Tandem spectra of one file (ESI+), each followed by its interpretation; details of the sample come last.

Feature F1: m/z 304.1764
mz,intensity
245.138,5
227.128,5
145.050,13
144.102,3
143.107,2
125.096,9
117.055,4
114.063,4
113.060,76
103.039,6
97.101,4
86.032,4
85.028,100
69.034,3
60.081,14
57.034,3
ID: Level 3: CAR 7:1;O2 | C14H25NO6 | [M+H]+. Eluted at 201 s.
Peak formulas, by exact mass: 60.081: C3H10N+ | 85.028: C4H5O2+ | 97.101: C7H13+ | 103.039: C4H7O3+ | 113.060: C6H9O2+ | 117.055: C5H9O3+ | 125.096: C8H13O+ | 145.050: C6H9O4+ | 227.128: C12H19O4+ | 245.138: C12H21O5+

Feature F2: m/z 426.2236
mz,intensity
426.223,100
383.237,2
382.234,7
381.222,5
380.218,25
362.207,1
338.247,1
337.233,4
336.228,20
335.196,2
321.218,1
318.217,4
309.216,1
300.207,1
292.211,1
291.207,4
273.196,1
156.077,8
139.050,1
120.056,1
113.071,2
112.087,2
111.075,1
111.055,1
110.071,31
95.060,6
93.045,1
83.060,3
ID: Tentative composition C20H32N3O7+. Eluted at 202 s.
Peak formulas, by exact mass: 83.060: C4H7N2+ | 95.060: C5H7N2+ | 110.071: C5H8N3+ | 111.055: C5H7N2O+ | 112.087: C5H10N3+ | 113.071: C5H9N2O+ | 156.077: C6H10N3O2+ | 291.207: C17H27N2O2+ | 300.207: C18H26N3O+ | 318.217: C18H28N3O2+ | 335.196: C18H27N2O4+ | 336.228: C18H30N3O3+ | 362.207: C19H28N3O4+ | 380.218: C19H30N3O5+ | 382.234: C19H32N3O5+ | 426.223: precursor

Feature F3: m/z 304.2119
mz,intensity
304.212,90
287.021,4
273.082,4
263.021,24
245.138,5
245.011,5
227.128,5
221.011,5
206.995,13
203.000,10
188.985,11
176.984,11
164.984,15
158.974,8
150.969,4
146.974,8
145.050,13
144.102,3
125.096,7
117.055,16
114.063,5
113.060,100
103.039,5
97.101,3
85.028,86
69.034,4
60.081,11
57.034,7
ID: acylcarnitine; CAR 8:0;O; C15H29NO5; [M+H]+. The places of the oxygens and of any double bond are not determined. Eluted at 203 s.
Peak formulas, by exact mass: 57.034: C3H5O+ | 60.081: C3H10N+ | 85.028: C4H5O2+ | 103.039: C4H7O3+ | 113.060: C6H9O2+ | 117.055: C5H9O3+ | 125.096: C8H13O+ | 145.050: C6H9O4+ | 227.128: C12H19O4+ | 245.138: C12H21O5+ | 304.212: precursor

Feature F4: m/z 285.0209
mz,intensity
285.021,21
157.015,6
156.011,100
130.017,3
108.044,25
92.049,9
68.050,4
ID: Sulfachloropyridazine, C10H9ClN4O2S, [M+H]+, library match (level 2). SMILES Nc1ccc(S(=O)(=O)Nc2ccc(Cl)nn2)cc1 The isomer Sulfaclozine (Nc1ccc(S(=O)(=O)Nc2cncc(Cl)n2)cc1) fits about as well. Belongs to Benzenoids > Benzene and substituted derivatives. Eluted at 207 s.
Peak formulas, by exact mass: 92.049: C6H6N+ | 108.044: C6H6NO+ | 130.017: C4H5ClN3+ | 156.011: C6H6NO2S+ | 285.021: precursor

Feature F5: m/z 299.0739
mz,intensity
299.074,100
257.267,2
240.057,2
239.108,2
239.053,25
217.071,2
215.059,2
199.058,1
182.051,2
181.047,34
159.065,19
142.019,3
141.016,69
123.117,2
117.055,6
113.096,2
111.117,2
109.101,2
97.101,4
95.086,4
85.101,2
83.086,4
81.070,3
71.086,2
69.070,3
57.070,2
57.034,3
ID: C11H16NaO8+; most likely C11H16O8 as [M+Na]+. No structure assigned. Eluted at 207 s.
Ranked candidates for C11H16O8 [M+Na]+: 21% 4-[(2S)-2,3-diacetyloxypropoxy]-4-oxobutanoic acid, CC(=O)OCC(COC(=O)CCC(=O)O)OC(C)=O | 5% 4-(1,3-diacetyloxypropan-2-yloxy)-4-oxobutanoic acid, CC(=O)OCC(COC(C)=O)OC(=O)CCC(=O)O | 4% COC(=O)CC(=O)OCC(C)OC(=O)CC(=O)OC | 4% CC(=O)OCC(=O)OCC(COC(C)=O)OC(C)=O (in silico) | 66% something else
Peak formulas, by exact mass: 57.034: C3H5O+ | 69.070: C5H9+ | 81.070: C6H9+ | 83.086: C6H11+ | 95.086: C7H11+ | 97.101: C7H13+ | 117.055: C5H9O3+ | 141.016: C4H6NaO4+ | 159.065: C7H11O4+ | 181.047: C7H10NaO4+ | 239.053: C9H12NaO6+ | 299.074: precursor

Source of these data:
Sample origin: Baboon
Mass spectrometer: Q Exactive
Study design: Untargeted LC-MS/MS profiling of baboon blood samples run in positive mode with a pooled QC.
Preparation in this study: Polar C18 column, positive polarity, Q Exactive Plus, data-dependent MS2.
Run details: material: blood; method: Polar C18, positive polarity, Q Exactive Plus, ddMS2
Study: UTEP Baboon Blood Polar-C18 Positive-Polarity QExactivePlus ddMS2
